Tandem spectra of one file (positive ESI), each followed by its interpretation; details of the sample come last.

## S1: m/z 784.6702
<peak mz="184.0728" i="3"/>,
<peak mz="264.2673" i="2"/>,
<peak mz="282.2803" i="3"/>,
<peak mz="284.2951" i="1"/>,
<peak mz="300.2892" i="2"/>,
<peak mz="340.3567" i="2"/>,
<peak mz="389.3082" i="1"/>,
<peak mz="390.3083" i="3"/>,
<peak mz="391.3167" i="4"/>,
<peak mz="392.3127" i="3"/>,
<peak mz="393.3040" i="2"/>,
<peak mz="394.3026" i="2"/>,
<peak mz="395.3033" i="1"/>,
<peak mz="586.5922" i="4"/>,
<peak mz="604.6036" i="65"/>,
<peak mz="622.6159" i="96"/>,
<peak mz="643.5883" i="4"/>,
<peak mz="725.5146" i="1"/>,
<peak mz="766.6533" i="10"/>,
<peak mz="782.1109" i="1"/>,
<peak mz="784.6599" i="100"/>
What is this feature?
Likely formula C46H89NO8 ([M+H]+, ion C46H90NO8+). RT = 457 s.
Assigned peaks: 604.6036 = C40H78NO2+ loss of C6H12O6; 622.6159 = C40H80NO3+ loss of C6H10O5; 643.5883 = C39H79O6+ loss of C7H11NO2; 766.6533 = C46H88NO7+ loss of H2O; 784.6599 = precursor

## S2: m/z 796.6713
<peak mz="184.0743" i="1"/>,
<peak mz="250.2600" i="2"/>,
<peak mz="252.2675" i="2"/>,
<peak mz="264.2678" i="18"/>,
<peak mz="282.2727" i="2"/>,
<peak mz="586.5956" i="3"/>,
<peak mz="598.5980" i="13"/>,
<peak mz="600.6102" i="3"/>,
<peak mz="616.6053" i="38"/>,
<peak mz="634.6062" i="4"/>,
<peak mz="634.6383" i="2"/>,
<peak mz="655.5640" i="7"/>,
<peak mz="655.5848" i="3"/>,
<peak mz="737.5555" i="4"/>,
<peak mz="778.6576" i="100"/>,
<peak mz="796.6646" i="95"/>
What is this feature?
Likely formula C47H89NO8 ([M+H]+, ion C47H90NO8+). RT = 460 s.
Assigned peaks: 264.2678 = C18H34N+; 616.6053 = C41H78NO2+ loss of C6H12O6; 778.6576 = C47H88NO7+ loss of H2O; 796.6646 = precursor

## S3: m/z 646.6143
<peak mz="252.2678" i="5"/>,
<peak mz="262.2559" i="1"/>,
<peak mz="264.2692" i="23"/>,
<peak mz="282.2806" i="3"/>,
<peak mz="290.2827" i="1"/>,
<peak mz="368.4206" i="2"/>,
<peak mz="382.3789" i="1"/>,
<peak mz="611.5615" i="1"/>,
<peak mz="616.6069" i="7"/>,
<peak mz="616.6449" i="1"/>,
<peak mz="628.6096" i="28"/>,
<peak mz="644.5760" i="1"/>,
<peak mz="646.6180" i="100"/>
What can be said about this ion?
[M+H]+ of Cer 18:1;O2/24:2, C42H79NO3 (rule-based lipid annotation). RT = 466 s.
Assigned peaks: 252.2678 = C17H34N+; 264.2692 = C18H34N+; 646.6180 = precursor

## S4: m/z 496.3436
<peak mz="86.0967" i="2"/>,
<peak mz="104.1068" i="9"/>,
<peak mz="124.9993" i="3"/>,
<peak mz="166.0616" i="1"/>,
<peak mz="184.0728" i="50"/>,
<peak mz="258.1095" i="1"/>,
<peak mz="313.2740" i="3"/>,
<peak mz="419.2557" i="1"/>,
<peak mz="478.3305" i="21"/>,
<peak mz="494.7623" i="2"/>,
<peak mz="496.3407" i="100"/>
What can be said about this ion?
Fragments are those of a lysophosphatidylcholine. Mass fits LPC 16:0, C24H50NO7P, as [M+H]+. The spectrum gives chain length, not branching or attachment site. RT = 93 s.
Assigned peaks: 104.1068 = C5H14NO+; 124.9993 = C2H6O4P+; 184.0728 = C5H15NO4P+; 313.2740 = C19H37O3+ loss of C5H14NO4P; 478.3305 = C24H49NO6P+ loss of H2O; 496.3407 = precursor

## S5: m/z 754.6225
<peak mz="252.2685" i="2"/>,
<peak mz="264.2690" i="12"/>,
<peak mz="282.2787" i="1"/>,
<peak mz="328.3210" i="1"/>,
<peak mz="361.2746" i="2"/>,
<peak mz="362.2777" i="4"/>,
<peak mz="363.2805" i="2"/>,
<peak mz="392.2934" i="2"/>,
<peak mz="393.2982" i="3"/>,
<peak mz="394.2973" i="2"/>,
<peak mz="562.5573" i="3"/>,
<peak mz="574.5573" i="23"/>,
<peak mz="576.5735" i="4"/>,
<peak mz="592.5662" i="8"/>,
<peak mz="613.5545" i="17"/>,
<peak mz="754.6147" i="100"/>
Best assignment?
Lipid: HexCer 18:1;O2/20:1 (C44H83NO8, [M+H]+). RT = 433 s.
Assigned peaks: 252.2685 = C17H34N+; 264.2690 = C18H34N+; 361.2746 = C23H37O3+; 392.2934 = C27H38NO+; 393.2982 = C24H41O4+; 562.5573 = C37H72NO2+ loss of C7H12O6; 574.5573 = C38H72NO2+ loss of C6H12O6; 576.5735 = C38H74NO2+ loss of C6H10O6; 592.5662 = C38H74NO3+ loss of C6H10O5; 613.5545 = C41H73O3+ loss of C3H11NO5; 754.6147 = precursor

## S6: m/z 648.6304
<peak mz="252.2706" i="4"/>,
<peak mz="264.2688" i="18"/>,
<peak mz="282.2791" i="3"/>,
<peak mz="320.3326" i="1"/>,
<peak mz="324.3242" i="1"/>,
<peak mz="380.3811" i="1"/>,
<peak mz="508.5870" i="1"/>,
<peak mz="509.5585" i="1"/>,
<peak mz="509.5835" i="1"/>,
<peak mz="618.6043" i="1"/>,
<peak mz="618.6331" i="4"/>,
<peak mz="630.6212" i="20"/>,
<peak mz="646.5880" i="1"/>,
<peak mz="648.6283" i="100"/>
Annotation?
ceramide; Cer 18:1;O2/24:1; C42H81NO3; [M+H]+. RT = 599 s.
Assigned peaks: 264.2688 = C18H34N+; 282.2791 = C18H36NO+; 324.3242 = C21H42NO+; 630.6212 = C42H80NO2+ loss of H2O; 648.6283 = precursor

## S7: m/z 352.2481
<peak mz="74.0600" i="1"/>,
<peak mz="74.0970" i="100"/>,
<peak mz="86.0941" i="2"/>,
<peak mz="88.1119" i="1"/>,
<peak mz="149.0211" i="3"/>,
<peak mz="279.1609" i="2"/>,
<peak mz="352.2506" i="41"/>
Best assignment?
The ion is C20H34NO4+. RT = 673 s.
Assigned peaks: 74.0970 = C4H12N+; 352.2506 = precursor

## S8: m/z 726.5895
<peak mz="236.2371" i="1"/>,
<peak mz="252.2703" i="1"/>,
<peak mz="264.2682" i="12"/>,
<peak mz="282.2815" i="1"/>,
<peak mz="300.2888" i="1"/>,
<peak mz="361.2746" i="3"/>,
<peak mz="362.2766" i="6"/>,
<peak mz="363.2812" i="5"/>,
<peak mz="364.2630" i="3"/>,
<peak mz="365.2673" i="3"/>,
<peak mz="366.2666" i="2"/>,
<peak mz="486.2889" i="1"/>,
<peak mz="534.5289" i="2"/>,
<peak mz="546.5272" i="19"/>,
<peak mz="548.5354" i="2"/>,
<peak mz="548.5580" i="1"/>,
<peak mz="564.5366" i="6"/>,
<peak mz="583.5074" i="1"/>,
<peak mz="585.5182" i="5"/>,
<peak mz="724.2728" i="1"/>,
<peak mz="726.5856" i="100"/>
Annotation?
[M+H]+ of HexCer 18:1;O2/18:1, C42H79NO8 (rule-based lipid annotation). RT = 397 s.
Assigned peaks: 236.2371 = C16H30N+; 264.2682 = C18H34N+; 300.2888 = C18H38NO2+; 361.2746 = C23H37O3+; 364.2630 = C25H34NO+; 365.2673 = C22H37O4+; 546.5272 = C36H68NO2+ loss of C6H12O6; 564.5366 = C36H70NO3+ loss of C6H10O5; 726.5856 = precursor

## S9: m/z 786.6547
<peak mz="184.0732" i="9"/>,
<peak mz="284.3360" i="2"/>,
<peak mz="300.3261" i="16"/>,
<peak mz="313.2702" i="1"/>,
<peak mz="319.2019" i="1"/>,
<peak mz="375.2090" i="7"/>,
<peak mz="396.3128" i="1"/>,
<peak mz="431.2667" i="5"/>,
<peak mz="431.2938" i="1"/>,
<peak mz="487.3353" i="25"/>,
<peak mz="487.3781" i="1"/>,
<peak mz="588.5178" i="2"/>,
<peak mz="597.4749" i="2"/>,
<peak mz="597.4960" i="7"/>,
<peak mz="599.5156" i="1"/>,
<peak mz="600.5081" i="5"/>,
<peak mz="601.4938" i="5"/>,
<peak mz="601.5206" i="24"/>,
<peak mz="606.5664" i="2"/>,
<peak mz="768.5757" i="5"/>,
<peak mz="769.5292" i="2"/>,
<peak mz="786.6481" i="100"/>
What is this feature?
No annotation. RT = 302 s

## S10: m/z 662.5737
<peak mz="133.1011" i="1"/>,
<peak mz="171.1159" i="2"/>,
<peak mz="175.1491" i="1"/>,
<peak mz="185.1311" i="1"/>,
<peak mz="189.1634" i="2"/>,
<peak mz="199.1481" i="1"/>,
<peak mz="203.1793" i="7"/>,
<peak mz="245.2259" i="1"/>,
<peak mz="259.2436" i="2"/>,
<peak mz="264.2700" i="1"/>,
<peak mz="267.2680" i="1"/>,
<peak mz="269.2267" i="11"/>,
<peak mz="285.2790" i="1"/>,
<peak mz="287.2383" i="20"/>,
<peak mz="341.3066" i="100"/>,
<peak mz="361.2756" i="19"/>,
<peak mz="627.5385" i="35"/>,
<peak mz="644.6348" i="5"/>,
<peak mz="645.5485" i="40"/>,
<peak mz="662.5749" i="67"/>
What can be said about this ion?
The ion is C41H76NO5+. RT = 487 s.
Assigned peaks: 203.1793 = C15H23+; 269.2267 = C20H29+; 287.2383 = C20H31O+; 361.2756 = C26H35N+•; 645.5485 = C41H73O5+ loss of NH3; 662.5749 = precursor

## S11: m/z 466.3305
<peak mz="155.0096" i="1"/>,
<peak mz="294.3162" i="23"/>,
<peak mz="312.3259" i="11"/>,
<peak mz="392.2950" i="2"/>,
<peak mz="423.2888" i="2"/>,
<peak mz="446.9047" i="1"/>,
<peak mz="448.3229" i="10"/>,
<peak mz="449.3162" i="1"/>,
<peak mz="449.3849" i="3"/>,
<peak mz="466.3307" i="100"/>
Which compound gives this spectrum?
Likely formula C23H48NO6P ([M+H]+, ion C23H49NO6P+). Likely class: Glycerophospholipids. RT = 180 s.
Assigned peaks: 294.3162 = C20H40N+ loss of C3H9O6P; 312.3259 = C20H42NO+ loss of C3H7O5P; 423.2888 = C21H44O6P+ loss of C2H5N; 466.3307 = precursor

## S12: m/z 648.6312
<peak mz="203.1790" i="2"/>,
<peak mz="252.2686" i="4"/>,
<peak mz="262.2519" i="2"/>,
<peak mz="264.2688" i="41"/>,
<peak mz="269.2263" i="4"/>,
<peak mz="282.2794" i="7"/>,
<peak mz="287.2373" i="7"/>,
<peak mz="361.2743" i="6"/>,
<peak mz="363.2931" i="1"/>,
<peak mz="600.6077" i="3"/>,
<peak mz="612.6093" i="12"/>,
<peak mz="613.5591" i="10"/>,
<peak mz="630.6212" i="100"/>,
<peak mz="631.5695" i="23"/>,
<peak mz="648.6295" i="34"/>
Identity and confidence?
Head-group and chain ions give ceramide: Cer 18:1;O2/24:1, C42H81NO3, [M+H]+. RT = 510 s.
Assigned peaks: 264.2688 = C18H34N+; 282.2794 = C18H36NO+; 287.2373 = C20H31O+; 612.6093 = C42H78NO+ loss of 2 H2O; 630.6212 = C42H80NO2+ loss of H2O; 648.6295 = precursor

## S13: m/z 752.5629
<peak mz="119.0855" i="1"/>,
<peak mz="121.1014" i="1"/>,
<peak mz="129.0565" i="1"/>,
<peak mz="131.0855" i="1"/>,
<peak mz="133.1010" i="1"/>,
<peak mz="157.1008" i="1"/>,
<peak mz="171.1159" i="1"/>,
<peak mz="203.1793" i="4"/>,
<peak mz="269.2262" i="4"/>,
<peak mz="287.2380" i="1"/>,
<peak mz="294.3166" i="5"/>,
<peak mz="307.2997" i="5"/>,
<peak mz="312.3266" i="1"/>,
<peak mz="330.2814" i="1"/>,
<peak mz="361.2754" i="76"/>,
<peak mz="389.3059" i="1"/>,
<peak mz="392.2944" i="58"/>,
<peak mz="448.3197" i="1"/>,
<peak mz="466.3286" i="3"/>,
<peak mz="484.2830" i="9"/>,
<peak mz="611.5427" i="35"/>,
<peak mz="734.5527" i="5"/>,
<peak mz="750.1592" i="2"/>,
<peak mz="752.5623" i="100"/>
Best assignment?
[M+H]+ of PE O-38:5, C43H78NO7P. RT = 438 s.
Assigned peaks: 203.1793 = C15H23+; 269.2262 = C20H29+; 294.3166 = C20H40N+; 307.2997 = C21H39O+; 466.3286 = C23H49NO6P+; 484.2830 = C25H43NO6P+; 611.5427 = C41H71O3+ loss of C2H8NO4P; 752.5623 = precursor

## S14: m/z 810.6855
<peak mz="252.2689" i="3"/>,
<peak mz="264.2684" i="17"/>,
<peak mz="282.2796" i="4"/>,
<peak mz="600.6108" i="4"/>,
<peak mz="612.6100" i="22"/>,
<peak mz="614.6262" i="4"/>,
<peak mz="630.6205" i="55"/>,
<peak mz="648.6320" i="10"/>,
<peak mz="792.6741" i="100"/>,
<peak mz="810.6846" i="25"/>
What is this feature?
The ion is C48H92NO8+. RT = 475 s.
Assigned peaks: 264.2684 = C18H34N+; 612.6100 = C42H78NO+ loss of C6H14O7; 614.6262 = C42H80NO+ loss of C6H12O7; 630.6205 = C42H80NO2+ loss of C6H12O6; 648.6320 = C42H82NO3+ loss of C6H10O5; 792.6741 = C48H90NO7+ loss of H2O; 810.6846 = precursor

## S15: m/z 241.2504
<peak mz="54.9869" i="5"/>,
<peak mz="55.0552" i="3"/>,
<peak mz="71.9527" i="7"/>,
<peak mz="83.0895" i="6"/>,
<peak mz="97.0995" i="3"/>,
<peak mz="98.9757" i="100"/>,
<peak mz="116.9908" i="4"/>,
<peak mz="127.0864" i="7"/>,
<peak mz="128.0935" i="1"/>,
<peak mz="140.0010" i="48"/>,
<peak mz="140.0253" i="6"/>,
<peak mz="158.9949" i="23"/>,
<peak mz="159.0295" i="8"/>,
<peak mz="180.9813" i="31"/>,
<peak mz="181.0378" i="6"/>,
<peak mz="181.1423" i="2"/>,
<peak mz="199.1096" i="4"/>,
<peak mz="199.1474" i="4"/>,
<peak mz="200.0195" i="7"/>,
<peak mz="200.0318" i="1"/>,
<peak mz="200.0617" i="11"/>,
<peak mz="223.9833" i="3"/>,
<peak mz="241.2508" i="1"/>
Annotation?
No annotation. RT = 264 s

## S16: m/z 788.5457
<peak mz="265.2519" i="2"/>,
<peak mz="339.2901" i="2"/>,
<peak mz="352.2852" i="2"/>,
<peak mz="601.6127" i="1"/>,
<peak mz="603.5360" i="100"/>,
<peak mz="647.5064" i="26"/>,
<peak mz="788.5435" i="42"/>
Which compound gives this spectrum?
Level 3: PS 36:2 | C42H78NO10P | [M+H]+. RT = 355 s.
Assigned peaks: 603.5360 = C39H71O4+ loss of C3H8NO6P; 788.5435 = precursor

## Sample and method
Organism or sample type: Mus musculus
Material: dorsal root ganglia
Strain: C57BL/6
Time: 16 weeks of age
Treatment: high-fat diet plus streptozotocin
Dataset: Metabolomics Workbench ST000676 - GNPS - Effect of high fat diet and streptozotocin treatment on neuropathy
